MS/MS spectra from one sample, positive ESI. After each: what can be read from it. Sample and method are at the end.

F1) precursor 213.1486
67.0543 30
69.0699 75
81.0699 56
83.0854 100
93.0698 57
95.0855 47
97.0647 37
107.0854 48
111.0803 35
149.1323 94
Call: Dodecanedioic acid, C12H22O4, [M+H-H2O]+, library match (level 2). SMILES O=C(O)CCCCCCCCCCC(=O)O Lipid shorthand: FA 12:1;O2. Branching and double-bond position are not determined by this spectrum. Eluted at 4.8 min.
Peak assignments: m/z 149.1323 C11H17+ (loss of CH2O2 + H2O) | m/z 111.0803 C7H11O+ | m/z 107.0854 C8H11+ | m/z 97.0647 C6H9O+ | m/z 95.0855 C7H11+ | m/z 93.0698 C7H9+ | m/z 83.0854 C6H11+ | m/z 81.0699 C6H9+ | m/z 69.0699 C5H9+ | m/z 67.0543 C5H7+

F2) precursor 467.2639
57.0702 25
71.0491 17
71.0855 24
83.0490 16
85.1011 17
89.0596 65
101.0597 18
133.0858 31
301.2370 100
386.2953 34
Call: Likely formula C25H38O8 ([M+H]+, ion C25H39O8+). Eluted at 6.9 min.
Peak assignments: m/z 301.2370 C17H33O4+ | m/z 133.0858 C6H13O3+ | m/z 101.0597 C5H9O2+ | m/z 89.0596 C4H9O2+ | m/z 85.1011 C6H13+ | m/z 83.0490 C5H7O+ | m/z 71.0855 C5H11+ | m/z 71.0491 C4H7O+ | m/z 57.0702 C4H9+
Structure candidates for C25H38O8 [M+H]+, most likely first: CCCCCCCCCCCC(=O)OCC(CO)(CO)COC(=O)c1ccccc1C(=O)O (in silico): 17% | not listed: 83%

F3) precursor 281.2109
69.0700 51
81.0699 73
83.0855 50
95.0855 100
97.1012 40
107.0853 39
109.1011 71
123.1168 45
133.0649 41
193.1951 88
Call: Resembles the [M+H]+ spectrum of Nephrosteranic acid (CCCCCCCCCCCC1OC(=O)C(C)C1C(=O)O, m/z 299.2217); the precursor differs by -H2O. (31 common, 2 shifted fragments) That gives C17H29O3+. The scaffold is a hypothesis. Eluted at 6.4 min.
Peak assignments: m/z 133.0649 C9H9O+ | m/z 123.1168 C9H15+ | m/z 109.1011 C8H13+ | m/z 107.0853 C8H11+ | m/z 97.1012 C7H13+ | m/z 95.0855 C7H11+ | m/z 83.0855 C6H11+ | m/z 81.0699 C6H9+ | m/z 69.0700 C5H9+

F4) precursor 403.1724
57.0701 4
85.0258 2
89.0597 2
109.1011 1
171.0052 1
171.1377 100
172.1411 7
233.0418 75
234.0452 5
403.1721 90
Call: Likely formula C20H28O7 ([M+Na]+, ion C20H28NaO7+). This ion alone may not settle the call. Eluted at 6.3 min.
Peak assignments: m/z 403.1721 C20H28NaO7+ (precursor) | m/z 233.0418 C10H10NaO5+ | m/z 171.1377 C10H19O2+ | m/z 57.0701 C4H9+

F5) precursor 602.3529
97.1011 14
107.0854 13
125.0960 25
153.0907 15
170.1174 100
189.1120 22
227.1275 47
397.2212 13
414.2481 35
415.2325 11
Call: Tentative composition C30H52NO11+. Eluted at 5.5 min.
Peak assignments: m/z 415.2325 C21H35O8+ | m/z 414.2481 C21H36NO7+ | m/z 397.2212 C21H33O7+ | m/z 227.1275 C12H19O4+ | m/z 189.1120 C9H17O4+ | m/z 170.1174 C9H16NO2+ | m/z 153.0907 C9H13O2+ | m/z 125.0960 C8H13O+ | m/z 107.0854 C8H11+ | m/z 97.1011 C7H13+

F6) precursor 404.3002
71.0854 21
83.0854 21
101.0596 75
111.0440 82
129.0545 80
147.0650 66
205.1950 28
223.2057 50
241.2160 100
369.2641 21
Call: Likely formula C21H38O6 ([M+NH4]+, ion C21H42NO6+). Eluted at 6.6 min.
Peak assignments: m/z 369.2641 C21H37O5+ (loss of H2O + NH3) | m/z 241.2160 C15H29O2+ | m/z 223.2057 C15H27O+ | m/z 205.1950 C15H25+ | m/z 147.0650 C6H11O4+ | m/z 129.0545 C6H9O3+ | m/z 111.0440 C6H7O2+ | m/z 101.0596 C5H9O2+ | m/z 83.0854 C6H11+ | m/z 71.0854 C5H11+

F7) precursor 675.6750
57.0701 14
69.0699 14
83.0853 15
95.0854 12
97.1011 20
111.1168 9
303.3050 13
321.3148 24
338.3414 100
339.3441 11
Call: Ion formula C44H87N2O2+; adduct and structure open. Class: Fatty Acyls. Eluted at 9.3 min.
Peak assignments: m/z 338.3414 C22H44NO+ | m/z 321.3148 C22H41O+ | m/z 303.3050 C22H39+ | m/z 111.1168 C8H15+ | m/z 97.1011 C7H13+ | m/z 95.0854 C7H11+ | m/z 83.0853 C6H11+ | m/z 69.0699 C5H9+ | m/z 57.0701 C4H9+

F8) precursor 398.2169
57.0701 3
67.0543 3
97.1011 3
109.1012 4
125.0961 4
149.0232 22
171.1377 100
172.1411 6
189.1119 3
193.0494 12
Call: Likely formula C20H28O7 ([M+NH4]+, ion C20H32NO7+). Eluted at 6.3 min.
Peak assignments: m/z 193.0494 C10H9O4+ | m/z 171.1377 C10H19O2+ | m/z 149.0232 C8H5O3+

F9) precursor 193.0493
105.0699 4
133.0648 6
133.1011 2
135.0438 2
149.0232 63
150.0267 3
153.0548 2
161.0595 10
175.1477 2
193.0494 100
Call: Ion formula C10H9O4+; adduct and structure open. Eluted at 6.9 min.
Peak assignments: m/z 193.0494 C10H9O4+ (precursor) | m/z 149.0232 C8H5O3+ (loss of C2H4O) | m/z 105.0699 C8H9+ (loss of C2O4)
Structure candidates, most likely first: 4-[(2-hydroxyethoxy)carbonyl]benzoic acid, O=C(O)c1ccc(C(=O)OCCO)cc1 as [M+H-H2O]+: 14% | 3,4-dihydro-2,5-benzodioxocine-1,6-dione, O=C1OCCOC(=O)c2ccccc21 as [M+H]+: 9% | 3,6-dioxabicyclo[6.3.1]dodeca-1(12),8,10-triene-2,7-dione, O=C1OCCOC(=O)c2cccc1c2 as [M+H]+: 7% | 3,6-dioxabicyclo[6.2.2]dodeca-1(10),8,11-triene-2,7-dione, O=C1OCCOC(=O)c2ccc1cc2 as [M+H]+: 5% | not listed: 65%

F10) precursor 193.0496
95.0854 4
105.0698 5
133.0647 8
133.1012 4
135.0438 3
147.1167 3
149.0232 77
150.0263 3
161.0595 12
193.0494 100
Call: Ion formula C10H9O4+; adduct and structure open. Eluted at 6.3 min.
Peak assignments: m/z 193.0494 C10H9O4+ (precursor) | m/z 149.0232 C8H5O3+ (loss of C2H4O) | m/z 135.0438 C8H7O2+ (loss of C2H2O2) | m/z 105.0698 C8H9+ (loss of C2O4)
Structure candidates, most likely first: 4-[(2-hydroxyethoxy)carbonyl]benzoic acid, O=C(O)c1ccc(C(=O)OCCO)cc1 as [M+H-H2O]+: 14% | 3,4-dihydro-2,5-benzodioxocine-1,6-dione, O=C1OCCOC(=O)c2ccccc21 as [M+H]+: 9% | 3,6-dioxabicyclo[6.3.1]dodeca-1(12),8,10-triene-2,7-dione, O=C1OCCOC(=O)c2cccc1c2 as [M+H]+: 7% | 3,6-dioxabicyclo[6.2.2]dodeca-1(10),8,11-triene-2,7-dione, O=C1OCCOC(=O)c2ccc1cc2 as [M+H]+: 5% | not listed: 65%

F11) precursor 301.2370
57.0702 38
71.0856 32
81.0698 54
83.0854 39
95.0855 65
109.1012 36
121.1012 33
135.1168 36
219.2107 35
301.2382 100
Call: Likely formula C17H32O4 ([M+H]+, ion C17H33O4+). Class: Fatty Acyls. Eluted at 6.5 min.
Peak assignments: m/z 301.2382 C17H33O4+ (precursor) | m/z 219.2107 C16H27+ (loss of CH6O4) | m/z 135.1168 C10H15+ | m/z 121.1012 C9H13+ | m/z 109.1012 C8H13+ | m/z 95.0855 C7H11+ | m/z 83.0854 C6H11+ | m/z 81.0698 C6H9+ | m/z 71.0856 C5H11+ | m/z 57.0702 C4H9+
Structure candidates for C17H32O4 [M+H]+, most likely first: Heptadecanedioic acid, O=C(O)CCCCCCCCCCCCCCCC(=O)O: 46% | not listed: 54%

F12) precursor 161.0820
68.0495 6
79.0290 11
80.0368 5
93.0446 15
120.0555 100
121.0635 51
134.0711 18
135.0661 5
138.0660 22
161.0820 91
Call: Ion formula C8H9N4+; adduct and structure open. Eluted at 10.7 min.
Peak assignments: m/z 161.0820 C8H9N4+ (precursor) | m/z 135.0661 C6H7N4+ (loss of C2H2) | m/z 134.0711 C7H8N3+ (loss of HCN) | m/z 121.0635 C6H7N3+• | m/z 120.0555 C6H6N3+ (loss of C2H3N) | m/z 93.0446 C5H5N2+ (loss of C3H4N2) | m/z 79.0290 C4H3N2+ (loss of C4H6N2) | m/z 68.0495 C4H6N+ (loss of C4H3N3)

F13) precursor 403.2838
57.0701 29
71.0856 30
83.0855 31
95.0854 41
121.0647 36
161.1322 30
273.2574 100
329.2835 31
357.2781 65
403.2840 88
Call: Ion formula C25H39O4+; adduct and structure open. Eluted at 7.1 min.
Peak assignments: m/z 403.2840 C25H39O4+ (precursor) | m/z 357.2781 C24H37O2+ (loss of CH2O2) | m/z 329.2835 C23H37O+ (loss of C2H2O3) | m/z 273.2574 C20H33+ | m/z 161.1322 C12H17+ | m/z 121.0647 C8H9O+ | m/z 95.0854 C7H11+ | m/z 83.0855 C6H11+ | m/z 71.0856 C5H11+ | m/z 57.0701 C4H9+

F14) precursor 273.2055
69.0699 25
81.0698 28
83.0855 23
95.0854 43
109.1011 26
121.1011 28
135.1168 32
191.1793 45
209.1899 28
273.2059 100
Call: Likely formula C15H28O4 ([M+H]+, ion C15H29O4+). Eluted at 5.8 min.
Peak assignments: m/z 273.2059 C15H29O4+ (precursor) | m/z 209.1899 C14H25O+ (loss of CH2O2 + H2O) | m/z 191.1793 C14H23+ (loss of CH6O4) | m/z 135.1168 C10H15+ | m/z 121.1011 C9H13+ | m/z 109.1011 C8H13+ | m/z 95.0854 C7H11+ | m/z 83.0855 C6H11+ | m/z 81.0698 C6H9+ | m/z 69.0699 C5H9+
Structure candidates for C15H28O4 [M+H]+, most likely first: Pentadecanedioic acid, O=C(O)CCCCCCCCCCCCCC(=O)O: 46% | not listed: 54%

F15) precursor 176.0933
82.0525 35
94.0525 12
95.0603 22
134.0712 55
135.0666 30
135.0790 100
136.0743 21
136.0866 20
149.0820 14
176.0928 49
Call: Ion formula C8H10N5+; adduct and structure open. Eluted at 11.5 min.
Peak assignments: m/z 176.0928 C8H10N5+ (precursor) | m/z 149.0820 C7H9N4+ (loss of HCN) | m/z 136.0866 C7H10N3+ (loss of CN2) | m/z 136.0743 C6H8N4+• | m/z 135.0790 C7H9N3+• | m/z 135.0666 C6H7N4+ (loss of C2H3N) | m/z 134.0712 C7H8N3+ (loss of CH2N2) | m/z 95.0603 C5H7N2+ (loss of C3H3N3) | m/z 94.0525 C5H6N2+•

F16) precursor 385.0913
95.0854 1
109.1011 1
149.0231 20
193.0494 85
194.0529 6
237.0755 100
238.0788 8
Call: Ion formula C20H17O8+; adduct and structure open. Eluted at 5.3 min.
Peak assignments: m/z 237.0755 C12H13O5+ | m/z 193.0494 C10H9O4+ | m/z 149.0231 C8H5O3+

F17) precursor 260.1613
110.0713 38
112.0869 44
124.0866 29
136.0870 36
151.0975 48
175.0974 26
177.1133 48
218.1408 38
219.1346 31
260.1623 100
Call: Ion formula C12H18N7+; adduct and structure open. This ion alone may not settle the call. Eluted at 10.1 min.
Peak assignments: m/z 260.1623 C12H18N7+ (precursor) | m/z 219.1346 C10H15N6+ (loss of C2H3N) | m/z 218.1408 C11H16N5+ (loss of CH2N2) | m/z 175.0974 C9H11N4+ (loss of C3H7N3) | m/z 151.0975 C7H11N4+ | m/z 136.0870 C7H10N3+ | m/z 124.0866 C6H10N3+ | m/z 112.0869 C5H10N3+ | m/z 110.0713 C5H8N3+

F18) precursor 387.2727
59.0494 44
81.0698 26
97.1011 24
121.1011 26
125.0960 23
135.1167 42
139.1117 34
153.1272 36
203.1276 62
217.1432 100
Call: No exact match. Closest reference: 16-hydroxypalmitic acid, O=C(O)CCCCCCCCCCCCCCCO ([M+H-H2O]+ 255.2319), shifted by +132.0423 (+C5H8O4). 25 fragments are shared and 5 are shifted. That gives C21H39O6+. The scaffold is a hypothesis. Eluted at 6.4 min.
Peak assignments: m/z 217.1432 C11H21O4+ | m/z 203.1276 C10H19O4+ | m/z 153.1272 C10H17O+ | m/z 139.1117 C9H15O+ | m/z 135.1167 C10H15+ | m/z 125.0960 C8H13O+ | m/z 121.1011 C9H13+ | m/z 97.1011 C7H13+ | m/z 81.0698 C6H9+

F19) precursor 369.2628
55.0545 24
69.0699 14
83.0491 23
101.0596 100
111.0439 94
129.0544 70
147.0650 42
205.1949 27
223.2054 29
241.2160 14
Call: Ion formula C21H37O5+; adduct and structure open. Eluted at 6.6 min.
Peak assignments: m/z 241.2160 C15H29O2+ | m/z 223.2054 C15H27O+ | m/z 205.1949 C15H25+ | m/z 147.0650 C6H11O4+ | m/z 129.0544 C6H9O3+ | m/z 111.0439 C6H7O2+ | m/z 101.0596 C5H9O2+ | m/z 83.0491 C5H7O+ | m/z 69.0699 C5H9+ | m/z 55.0545 C4H7+

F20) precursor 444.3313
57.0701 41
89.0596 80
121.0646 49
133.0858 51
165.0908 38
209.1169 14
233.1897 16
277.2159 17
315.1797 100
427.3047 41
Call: Ion formula C24H46NO6+; adduct and structure open. Class: Benzene and substituted derivatives. Eluted at 6.7 min.
Peak assignments: m/z 427.3047 C24H43O6+ (loss of NH3) | m/z 315.1797 C16H27O6+ | m/z 233.1897 C16H25O+ | m/z 209.1169 C12H17O3+ | m/z 165.0908 C10H13O2+ | m/z 121.0646 C8H9O+ | m/z 57.0701 C4H9+

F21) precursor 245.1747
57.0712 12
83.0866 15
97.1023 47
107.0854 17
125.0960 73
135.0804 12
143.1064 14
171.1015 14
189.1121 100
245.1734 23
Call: Ion formula C13H25O4+; adduct and structure open. This ion alone may not settle the call. Eluted at 5.7 min.
Peak assignments: m/z 245.1734 C13H25O4+ (precursor) | m/z 189.1121 C9H17O4+ (loss of C4H8) | m/z 171.1015 C9H15O3+ (loss of C4H10O) | m/z 143.1064 C8H15O2+ | m/z 125.0960 C8H13O+ | m/z 107.0854 C8H11+

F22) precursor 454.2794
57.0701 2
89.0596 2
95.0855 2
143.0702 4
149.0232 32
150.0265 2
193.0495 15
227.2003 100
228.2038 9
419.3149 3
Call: Likely formula C24H36O7 ([M+NH4]+, ion C24H40NO7+). Eluted at 7.7 min.
Peak assignments: m/z 227.2003 C14H27O2+ | m/z 193.0495 C10H9O4+ | m/z 149.0232 C8H5O3+ | m/z 143.0702 C7H11O3+

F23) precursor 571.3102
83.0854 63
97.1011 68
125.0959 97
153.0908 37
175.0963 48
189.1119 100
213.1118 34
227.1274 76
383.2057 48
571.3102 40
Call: Tentative composition C29H47O11+. Eluted at 5.6 min.
Peak assignments: m/z 571.3102 C29H47O11+ (precursor) | m/z 383.2057 C20H31O7+ | m/z 227.1274 C12H19O4+ | m/z 213.1118 C11H17O4+ | m/z 189.1119 C9H17O4+ | m/z 175.0963 C8H15O4+ | m/z 153.0908 C9H13O2+ | m/z 125.0959 C8H13O+ | m/z 97.1011 C7H13+ | m/z 83.0854 C6H11+

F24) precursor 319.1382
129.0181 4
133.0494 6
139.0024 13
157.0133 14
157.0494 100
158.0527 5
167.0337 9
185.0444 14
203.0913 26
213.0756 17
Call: [M+H]+, C14H22O8, CCOC(=O)CC(CC(=O)OCC)(OC(C)=O)C(=O)OCC, Acetyltriethyl citrate [level 2]. Eluted at 5.2 min.
Peak assignments: m/z 213.0756 C10H13O5+ | m/z 203.0913 C9H15O5+ | m/z 185.0444 C8H9O5+ | m/z 167.0337 C8H7O4+ | m/z 157.0494 C7H9O4+ | m/z 157.0133 C6H5O5+ | m/z 129.0181 C5H5O4+

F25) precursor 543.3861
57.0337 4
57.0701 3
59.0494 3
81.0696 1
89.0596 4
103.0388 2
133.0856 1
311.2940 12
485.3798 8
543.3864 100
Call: Likely formula C28H56O8 ([M+Na]+, ion C28H56NaO8+). Eluted at 8.7 min.
Peak assignments: m/z 543.3864 C28H56NaO8+ (precursor) | m/z 485.3798 C26H54NaO6+ (loss of C2H2O2) | m/z 311.2940 C20H39O2+ | m/z 103.0388 C4H7O3+ | m/z 81.0696 C6H9+ | m/z 59.0494 C3H7O+ | m/z 57.0701 C4H9+ | m/z 57.0337 C3H5O+
Structure candidates for C28H56O8 [M+Na]+, most likely first: CCCCCCCCCCCCCCCCOCCOCCOCCOCCOCCOCC(=O)O: 10% | not listed: 90%

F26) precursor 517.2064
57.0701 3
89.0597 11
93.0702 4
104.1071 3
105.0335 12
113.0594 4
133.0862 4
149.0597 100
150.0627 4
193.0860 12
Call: Tentative composition C27H33O10+. Eluted at 6.5 min.
Peak assignments: m/z 193.0860 C11H13O3+ | m/z 149.0597 C9H9O2+ | m/z 133.0862 C6H13O3+ | m/z 113.0594 C6H9O2+ | m/z 105.0335 C7H5O+ | m/z 93.0702 C7H9+ | m/z 89.0597 C4H9O2+

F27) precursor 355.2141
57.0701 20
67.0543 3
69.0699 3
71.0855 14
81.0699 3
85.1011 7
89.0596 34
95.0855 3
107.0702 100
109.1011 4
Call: Likely formula C16H34O6S ([M+H]+, ion C16H35O6S+). Eluted at 6.6 min.
Peak assignments: m/z 109.1011 C8H13+ | m/z 107.0702 C4H11O3+ | m/z 89.0596 C4H9O2+ | m/z 85.1011 C6H13+ | m/z 71.0855 C5H11+ | m/z 57.0701 C4H9+
Structure candidates for C16H34O6S [M+H]+, most likely first: 2-(2-dodecoxyethoxy)ethyl hydrogen sulfate, CCCCCCCCCCCCOCCOCCOS(=O)(=O)O: 55% | not listed: 45%

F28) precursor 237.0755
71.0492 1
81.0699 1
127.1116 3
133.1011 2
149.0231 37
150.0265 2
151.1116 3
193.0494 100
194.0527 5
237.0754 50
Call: Ion formula C12H13O5+; adduct and structure open. Eluted at 5.3 min.
Peak assignments: m/z 237.0754 C12H13O5+ (precursor) | m/z 193.0494 C10H9O4+ (loss of C2H4O) | m/z 149.0231 C8H5O3+ (loss of C4H8O2)

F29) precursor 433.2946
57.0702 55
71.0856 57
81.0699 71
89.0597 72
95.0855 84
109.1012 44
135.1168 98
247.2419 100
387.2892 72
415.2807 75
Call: Ion formula C26H41O5+; adduct and structure open. Eluted at 7.2 min.
Peak assignments: m/z 387.2892 C25H39O3+ (loss of CH2O2) | m/z 247.2419 C18H31+ | m/z 135.1168 C10H15+ | m/z 109.1012 C8H13+ | m/z 95.0855 C7H11+ | m/z 81.0699 C6H9+ | m/z 71.0856 C5H11+ | m/z 57.0702 C4H9+

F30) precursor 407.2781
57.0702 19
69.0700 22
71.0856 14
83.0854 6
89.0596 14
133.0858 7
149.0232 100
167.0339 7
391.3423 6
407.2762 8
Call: Likely formula C24H38O5 ([M+H]+, ion C24H39O5+). Class: Benzene and substituted derivatives. Eluted at 7.7 min.
Peak assignments: m/z 407.2762 C24H39O5+ (precursor) | m/z 167.0339 C8H7O4+ | m/z 149.0232 C8H5O3+ | m/z 83.0854 C6H11+ | m/z 71.0856 C5H11+ | m/z 69.0700 C5H9+ | m/z 57.0702 C4H9+

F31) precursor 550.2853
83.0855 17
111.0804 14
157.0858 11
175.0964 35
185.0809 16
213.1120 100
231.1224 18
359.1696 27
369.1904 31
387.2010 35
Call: Formula only (level 4): C25H40O12, [M+NH4]+. Eluted at 4.9 min.
Peak assignments: m/z 387.2010 C19H31O8+ | m/z 369.1904 C19H29O7+ | m/z 359.1696 C17H27O8+ | m/z 231.1224 C11H19O5+ | m/z 213.1120 C11H17O4+ | m/z 185.0809 C9H13O4+ | m/z 175.0964 C8H15O4+ | m/z 157.0858 C8H13O3+ | m/z 111.0804 C7H11O+ | m/z 83.0855 C6H11+

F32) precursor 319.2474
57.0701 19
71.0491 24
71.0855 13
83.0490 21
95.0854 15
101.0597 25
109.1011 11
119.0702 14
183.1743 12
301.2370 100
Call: Likely formula C17H34O5 ([M+H]+, ion C17H35O5+). Eluted at 6.2 min.
Peak assignments: m/z 301.2370 C17H33O4+ (loss of H2O) | m/z 183.1743 C12H23O+ | m/z 119.0702 C5H11O3+ | m/z 109.1011 C8H13+ | m/z 101.0597 C5H9O2+ | m/z 95.0854 C7H11+ | m/z 83.0490 C5H7O+ | m/z 71.0855 C5H11+ | m/z 71.0491 C4H7O+ | m/z 57.0701 C4H9+
Structure candidates for C17H34O5 [M+H]+, most likely first: [3-hydroxy-2,2-bis(hydroxymethyl)propyl] dodecanoate, CCCCCCCCCCCC(=O)OCC(CO)(CO)CO: 33% | not listed: 67%

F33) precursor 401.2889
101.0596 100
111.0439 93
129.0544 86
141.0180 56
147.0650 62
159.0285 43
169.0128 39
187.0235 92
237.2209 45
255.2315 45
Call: Likely formula C22H40O6 ([M+H]+, ion C22H41O6+). Class: Fatty Acyls. Eluted at 6.9 min.
Peak assignments: m/z 255.2315 C16H31O2+ | m/z 237.2209 C16H29O+ | m/z 159.0285 C6H7O5+ | m/z 147.0650 C6H11O4+ | m/z 141.0180 C6H5O4+ | m/z 129.0544 C6H9O3+ | m/z 111.0439 C6H7O2+ | m/z 101.0596 C5H9O2+

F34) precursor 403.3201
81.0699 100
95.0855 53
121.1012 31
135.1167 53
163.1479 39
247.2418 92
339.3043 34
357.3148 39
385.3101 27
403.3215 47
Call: Ion formula C26H43O3+; adduct and structure open. Eluted at 7.7 min.
Peak assignments: m/z 403.3215 C26H43O3+ (precursor) | m/z 385.3101 C26H41O2+ (loss of H2O) | m/z 357.3148 C25H41O+ (loss of CH2O2) | m/z 339.3043 C25H39+ (loss of CH2O2 + H2O) | m/z 247.2418 C18H31+ | m/z 163.1479 C12H19+ | m/z 135.1167 C10H15+ | m/z 121.1012 C9H13+ | m/z 95.0855 C7H11+ | m/z 81.0699 C6H9+

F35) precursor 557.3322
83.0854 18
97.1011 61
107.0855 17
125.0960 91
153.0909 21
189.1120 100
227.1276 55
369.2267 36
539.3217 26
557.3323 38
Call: Ion formula C29H49O10+; adduct and structure open. Eluted at 5.7 min.
Peak assignments: m/z 557.3323 C29H49O10+ (precursor) | m/z 539.3217 C29H47O9+ (loss of H2O) | m/z 369.2267 C20H33O6+ | m/z 227.1276 C12H19O4+ | m/z 189.1120 C9H17O4+ | m/z 153.0909 C9H13O2+ | m/z 125.0960 C8H13O+ | m/z 107.0855 C8H11+ | m/z 97.1011 C7H13+ | m/z 83.0854 C6H11+

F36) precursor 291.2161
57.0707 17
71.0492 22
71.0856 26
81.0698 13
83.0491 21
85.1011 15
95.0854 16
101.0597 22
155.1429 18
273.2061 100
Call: Likely formula C15H30O5 ([M+H]+, ion C15H31O5+). Eluted at 5.4 min.
Peak assignments: m/z 273.2061 C15H29O4+ (loss of H2O) | m/z 155.1429 C10H19O+ | m/z 101.0597 C5H9O2+ | m/z 95.0854 C7H11+ | m/z 85.1011 C6H13+ | m/z 83.0491 C5H7O+ | m/z 81.0698 C6H9+ | m/z 71.0856 C5H11+ | m/z 71.0492 C4H7O+ | m/z 57.0707 C4H9+
Structure candidates for C15H30O5 [M+H]+, most likely first: [3-hydroxy-2,2-bis(hydroxymethyl)propyl] decanoate, CCCCCCCCCC(=O)OCC(CO)(CO)CO: 20% | not listed: 80%

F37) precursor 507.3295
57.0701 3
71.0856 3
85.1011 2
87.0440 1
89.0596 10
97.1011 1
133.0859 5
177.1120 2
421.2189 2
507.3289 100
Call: Likely formula C27H48O7 ([M+Na]+, ion C27H48NaO7+). Eluted at 7.1 min.
Peak assignments: m/z 507.3289 C27H48NaO7+ (precursor) | m/z 421.2189 C21H34NaO7+ (loss of C6H14) | m/z 97.1011 C7H13+ | m/z 87.0440 C4H7O2+ | m/z 85.1011 C6H13+ | m/z 71.0856 C5H11+ | m/z 57.0701 C4H9+
Structure candidates for C27H48O7 [M+Na]+, most likely first: CCCCCCC(C)(C)c1ccc(OCCOCCOCCOCCOCCOCCO)cc1: 35% | CCCCCCCCCc1ccc(OCCOCCOCCOCCOCCOCCO)cc1: 6% | not listed: 59%

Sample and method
Source given for the study: built environment
MS platform: Q Exactive
Preparation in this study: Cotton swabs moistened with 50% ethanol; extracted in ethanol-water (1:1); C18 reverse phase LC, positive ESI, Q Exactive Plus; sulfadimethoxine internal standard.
This injection: setting: research building; method: C18 positive ESI Q Exactive Plus; material: wood surface swab; extract: 50% ethanol; surface location: stair_handrail
Study: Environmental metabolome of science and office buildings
